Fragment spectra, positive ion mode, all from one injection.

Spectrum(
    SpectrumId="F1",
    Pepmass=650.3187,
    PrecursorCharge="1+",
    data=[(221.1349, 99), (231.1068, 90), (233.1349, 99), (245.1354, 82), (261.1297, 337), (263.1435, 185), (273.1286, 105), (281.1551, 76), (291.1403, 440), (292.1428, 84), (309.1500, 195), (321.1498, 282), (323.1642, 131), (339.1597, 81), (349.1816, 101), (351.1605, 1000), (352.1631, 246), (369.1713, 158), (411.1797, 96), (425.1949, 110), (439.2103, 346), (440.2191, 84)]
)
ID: Likely formula C33H44O12 ([M+NH4]+, ion C33H48NO12+). Estimated probability 0.99. Retention 6.4 min.
Peak formulas, by exact mass: 439.2103 C26H31O6+; 425.1949 C25H29O6+; 411.1797 C24H27O6+; 339.1597 C21H23O4+; 323.1642 C21H23O3+; 321.1498 C21H21O3+; 309.1500 C20H21O3+; 281.1551 C19H21O2+; 273.1286 C20H17O+; 263.1435 C19H19O+; 245.1354 C12H21O5+

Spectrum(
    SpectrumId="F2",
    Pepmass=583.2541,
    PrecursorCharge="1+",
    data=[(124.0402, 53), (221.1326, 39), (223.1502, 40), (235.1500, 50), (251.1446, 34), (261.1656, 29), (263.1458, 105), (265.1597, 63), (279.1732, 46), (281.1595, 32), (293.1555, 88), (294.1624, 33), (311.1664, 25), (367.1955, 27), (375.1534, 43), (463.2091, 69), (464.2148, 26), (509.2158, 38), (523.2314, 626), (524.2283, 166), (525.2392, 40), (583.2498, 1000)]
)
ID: Likely formula C30H40O10 ([M+Na]+, ion C30H40NaO10+). Estimated probability 0.95. Retention 6.6 min.
Peak formulas, by exact mass: 583.2498 C30H40NaO10+ precursor; 525.2392 C28H38NaO8+ loss of C2H2O2; 375.1534 C22H24NaO4+; 367.1955 C16H31O9+; 281.1595 C12H25O7+; 265.1597 C19H21O+; 263.1458 C12H23O6+; 261.1656 C20H21+; 251.1446 C18H19O+; 235.1500 C18H19+; 223.1502 C17H19+; 221.1326 C17H17+

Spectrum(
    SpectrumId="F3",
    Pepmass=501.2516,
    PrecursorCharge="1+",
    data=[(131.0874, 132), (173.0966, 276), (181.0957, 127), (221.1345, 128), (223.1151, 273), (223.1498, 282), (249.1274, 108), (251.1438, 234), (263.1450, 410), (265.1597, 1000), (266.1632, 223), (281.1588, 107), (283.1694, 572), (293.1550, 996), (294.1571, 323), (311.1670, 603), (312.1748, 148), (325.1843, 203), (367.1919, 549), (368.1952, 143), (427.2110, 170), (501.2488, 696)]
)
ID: The ion is C28H37O8+. Estimated probability 0.91. Retention 6.6 min.
Peak formulas, by exact mass: 501.2488 C28H37O8+ precursor; 427.2110 C25H31O6+ loss of C3H6O2; 367.1919 C23H27O4+; 325.1843 C14H29O8+; 293.1550 C20H21O2+; 283.1694 C19H23O2+; 281.1588 C12H25O7+; 265.1597 C19H21O+; 263.1450 C19H19O+; 251.1438 C18H19O+; 249.1274 C18H17O+; 223.1498 C17H19+; 223.1151 C9H19O6+; 221.1345 C17H17+; 173.0966 C12H13O+

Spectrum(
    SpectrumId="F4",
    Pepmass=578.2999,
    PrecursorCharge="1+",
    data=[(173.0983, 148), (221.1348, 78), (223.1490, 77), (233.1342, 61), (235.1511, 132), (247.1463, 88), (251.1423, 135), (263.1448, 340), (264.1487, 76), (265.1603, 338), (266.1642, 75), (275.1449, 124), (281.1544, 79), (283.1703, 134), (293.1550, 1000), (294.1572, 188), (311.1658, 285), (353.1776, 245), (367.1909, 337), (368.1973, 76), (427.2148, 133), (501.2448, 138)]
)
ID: Likely formula C30H40O10 ([M+NH4]+, ion C30H44NO10+). Estimated probability 0.99. Retention 6.6 min.
Peak formulas, by exact mass: 501.2448 C28H37O8+ loss of C2H7NO2; 367.1909 C23H27O4+; 293.1550 C20H21O2+; 283.1703 C19H23O2+; 281.1544 C19H21O2+; 275.1449 C20H19O+; 265.1603 C19H21O+; 263.1448 C19H19O+; 251.1423 C18H19O+; 247.1463 C19H19+; 235.1511 C11H23O5+; 233.1342 C18H17+; 223.1490 C17H19+

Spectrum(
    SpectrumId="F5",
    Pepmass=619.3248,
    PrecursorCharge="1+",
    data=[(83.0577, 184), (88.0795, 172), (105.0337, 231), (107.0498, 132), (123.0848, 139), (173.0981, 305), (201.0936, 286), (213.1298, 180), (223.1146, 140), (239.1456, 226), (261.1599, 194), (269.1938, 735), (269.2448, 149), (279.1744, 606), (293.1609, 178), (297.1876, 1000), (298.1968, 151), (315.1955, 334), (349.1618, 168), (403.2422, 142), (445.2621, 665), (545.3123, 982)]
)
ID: The ion is C32H47N2O10+. This ion alone may not settle the call. Estimated probability 0.93. Retention 6.7 min.
Peak formulas, by exact mass: 403.2422 C19H35N2O7+; 315.1955 C20H27O3+; 279.1744 C20H23O+; 269.2448 C17H33O2+; 261.1599 C15H21N2O2+; 239.1456 C10H23O6+; 223.1146 C9H19O6+; 107.0498 C7H7O+; 105.0337 C7H5O+

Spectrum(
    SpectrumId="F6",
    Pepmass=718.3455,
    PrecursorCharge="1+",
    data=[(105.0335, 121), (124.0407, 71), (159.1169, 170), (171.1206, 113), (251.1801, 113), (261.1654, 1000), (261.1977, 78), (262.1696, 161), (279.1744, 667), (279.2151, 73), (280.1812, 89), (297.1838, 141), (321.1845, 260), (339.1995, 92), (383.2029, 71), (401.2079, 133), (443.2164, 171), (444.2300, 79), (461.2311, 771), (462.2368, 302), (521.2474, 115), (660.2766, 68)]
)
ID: The ion is C37H52NO13+. Class: Prenol lipids. Estimated probability 0.97. Retention 6.7 min.
Peak formulas, by exact mass: 461.2311 C29H33O5+; 401.2079 C27H29O3+; 339.1995 C15H31O8+; 321.1845 C22H25O2+; 297.1838 C20H25O2+; 279.2151 C14H31O5+; 279.1744 C20H23O+; 261.1654 C20H21+; 251.1801 C19H23+; 159.1169 C12H15+; 105.0335 C7H5O+

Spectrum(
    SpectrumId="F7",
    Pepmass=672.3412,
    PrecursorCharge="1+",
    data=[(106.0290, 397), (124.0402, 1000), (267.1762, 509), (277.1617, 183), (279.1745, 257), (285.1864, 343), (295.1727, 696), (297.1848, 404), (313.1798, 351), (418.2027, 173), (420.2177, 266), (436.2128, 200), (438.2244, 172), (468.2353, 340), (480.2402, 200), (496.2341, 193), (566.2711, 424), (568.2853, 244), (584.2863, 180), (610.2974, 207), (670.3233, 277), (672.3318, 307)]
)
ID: Likely formula C36H49NO11 ([M+H]+, ion C36H50NO11+). Estimated probability 0.91. Retention 6.8 min.
Peak formulas, by exact mass: 672.3318 C36H50NO11+ precursor; 610.2974 C34H44NO9+ loss of C2H6O2; 584.2863 C32H42NO9+ loss of C4H8O2; 568.2853 C32H42NO8+; 566.2711 C32H40NO8+; 496.2341 C28H34NO7+; 468.2353 C27H34NO6+; 438.2244 C26H32NO5+; 313.1798 C20H25O3+; 297.1848 C20H25O2+; 295.1727 C13H27O7+; 285.1864 C19H25O2+; 279.1745 C20H23O+; 277.1617 C13H25O6+; 267.1762 C19H23O+; 124.0402 C6H6NO2+; 106.0290 C6H4NO+

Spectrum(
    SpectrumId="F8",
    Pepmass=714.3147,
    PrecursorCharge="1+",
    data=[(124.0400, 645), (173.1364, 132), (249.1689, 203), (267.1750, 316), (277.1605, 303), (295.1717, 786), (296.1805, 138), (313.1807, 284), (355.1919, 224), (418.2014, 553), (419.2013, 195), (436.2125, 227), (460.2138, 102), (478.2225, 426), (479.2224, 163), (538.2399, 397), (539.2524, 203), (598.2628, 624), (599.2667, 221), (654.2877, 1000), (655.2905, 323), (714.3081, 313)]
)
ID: Likely formula C37H47NO13 ([M+H]+, ion C37H48NO13+). Estimated probability 0.94. Retention 6.8 min.
Peak formulas, by exact mass: 714.3081 C37H48NO13+ precursor; 654.2877 C35H44NO11+ loss of C2H4O2; 598.2628 C32H40NO10+; 539.2524 C27H39O11+; 538.2399 C30H36NO8+; 479.2224 C25H35O9+; 419.2013 C23H31O7+; 313.1807 C20H25O3+; 277.1605 C20H21O+; 267.1750 C19H23O+; 249.1689 C12H25O5+; 124.0400 C6H6NO2+

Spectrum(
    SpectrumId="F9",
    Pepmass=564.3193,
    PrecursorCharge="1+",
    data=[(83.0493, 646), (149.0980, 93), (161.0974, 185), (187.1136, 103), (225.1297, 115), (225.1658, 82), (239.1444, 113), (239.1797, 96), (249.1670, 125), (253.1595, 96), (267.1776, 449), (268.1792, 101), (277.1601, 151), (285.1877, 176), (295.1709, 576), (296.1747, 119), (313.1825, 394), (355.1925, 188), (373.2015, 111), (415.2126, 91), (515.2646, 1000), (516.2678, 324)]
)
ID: Likely formula C30H42O9 ([M+NH4]+, ion C30H46NO9+). Class: Prenol lipids. Estimated probability 0.99. Retention 7.1 min.
Structure candidates for C30H42O9 [M+NH4]+, most likely first: CC=C(C)C(=O)OC1C(C)=CC23OC2(CC(C)C3OC(C)=O)C(=O)C(C)C(OC(C)=O)C2C(C1OC)C2(C)C, p=0.12; CC=C(C)C(=O)OC1C(C)C(=O)C23CC(C)C(OC(C)=O)C2(C=C(C)C(OC(C)=O)C(OC)C2C1C2(C)C)O3 (in silico), p=0.05; none of these, p=0.83
Peak formulas, by exact mass: 515.2646 C29H39O8+ loss of CH7NO; 415.2126 C24H31O6+; 373.2015 C22H29O5+; 295.1709 C20H23O2+; 285.1877 C19H25O2+; 277.1601 C20H21O+; 267.1776 C12H27O6+; 253.1595 C18H21O+; 249.1670 C12H25O5+; 239.1797 C18H23+; 239.1444 C17H19O+; 225.1658 C17H21+; 161.0974 C11H13O+; 83.0493 C5H7O+

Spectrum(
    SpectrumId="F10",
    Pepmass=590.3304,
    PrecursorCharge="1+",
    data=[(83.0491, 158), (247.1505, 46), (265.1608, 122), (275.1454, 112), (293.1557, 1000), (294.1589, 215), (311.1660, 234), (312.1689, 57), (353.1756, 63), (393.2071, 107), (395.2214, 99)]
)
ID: The ion is C32H48NO9+. Class: Prenol lipids. Estimated probability 0.94. Retention 7.3 min.
Peak formulas, by exact mass: 395.2214 C25H31O4+; 393.2071 C18H33O9+; 353.1756 C22H25O4+; 265.1608 C19H21O+; 83.0491 C5H7O+

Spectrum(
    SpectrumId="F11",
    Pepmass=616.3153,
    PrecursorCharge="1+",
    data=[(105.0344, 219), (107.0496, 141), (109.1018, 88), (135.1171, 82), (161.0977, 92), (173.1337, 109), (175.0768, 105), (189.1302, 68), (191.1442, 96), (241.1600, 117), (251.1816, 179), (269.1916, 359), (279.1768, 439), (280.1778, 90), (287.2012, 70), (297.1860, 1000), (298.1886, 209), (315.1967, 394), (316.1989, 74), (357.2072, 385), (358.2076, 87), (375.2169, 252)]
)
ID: Likely formula C33H42O10 ([M+NH4]+, ion C33H46NO10+). Estimated probability 0.91. Retention 7.3 min.
Peak formulas, by exact mass: 375.2169 C22H31O5+; 315.1967 C20H27O3+; 297.1860 C20H25O2+; 287.2012 C19H27O2+; 269.1916 C19H25O+; 251.1816 C19H23+; 241.1600 C17H21O+; 191.1442 C13H19O+; 175.0768 C11H11O2+; 173.1337 C13H17+; 135.1171 C10H15+; 109.1018 C8H13+; 107.0496 C7H7O+; 105.0344 C7H5O+

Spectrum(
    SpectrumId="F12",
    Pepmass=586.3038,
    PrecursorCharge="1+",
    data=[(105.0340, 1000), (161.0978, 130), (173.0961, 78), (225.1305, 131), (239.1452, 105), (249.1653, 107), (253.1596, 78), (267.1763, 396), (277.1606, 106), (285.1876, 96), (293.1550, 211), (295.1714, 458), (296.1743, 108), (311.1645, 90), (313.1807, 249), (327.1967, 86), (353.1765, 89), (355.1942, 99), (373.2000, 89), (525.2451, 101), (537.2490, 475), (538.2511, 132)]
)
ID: Likely formula C32H40O9 ([M+NH4]+, ion C32H44NO9+). Estimated probability 0.99. Retention 7.4 min.
Peak formulas, by exact mass: 537.2490 C31H37O8+ loss of CH7NO; 525.2451 C30H37O8+ loss of C2H7NO; 373.2000 C22H29O5+; 355.1942 C15H31O9+; 327.1967 C21H27O3+; 313.1807 C20H25O3+; 311.1645 C20H23O3+; 293.1550 C20H21O2+; 285.1876 C19H25O2+; 277.1606 C20H21O+; 267.1763 C19H23O+; 253.1596 C18H21O+; 249.1653 C19H21+; 239.1452 C17H19O+; 225.1305 C9H21O6+; 173.0961 C12H13O+; 105.0340 C7H5O+

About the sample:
Instrument: Maxis II q-TOF
Preparation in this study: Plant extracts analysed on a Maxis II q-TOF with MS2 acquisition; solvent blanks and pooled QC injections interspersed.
Run type: pooled QC
Title: Various plant parts
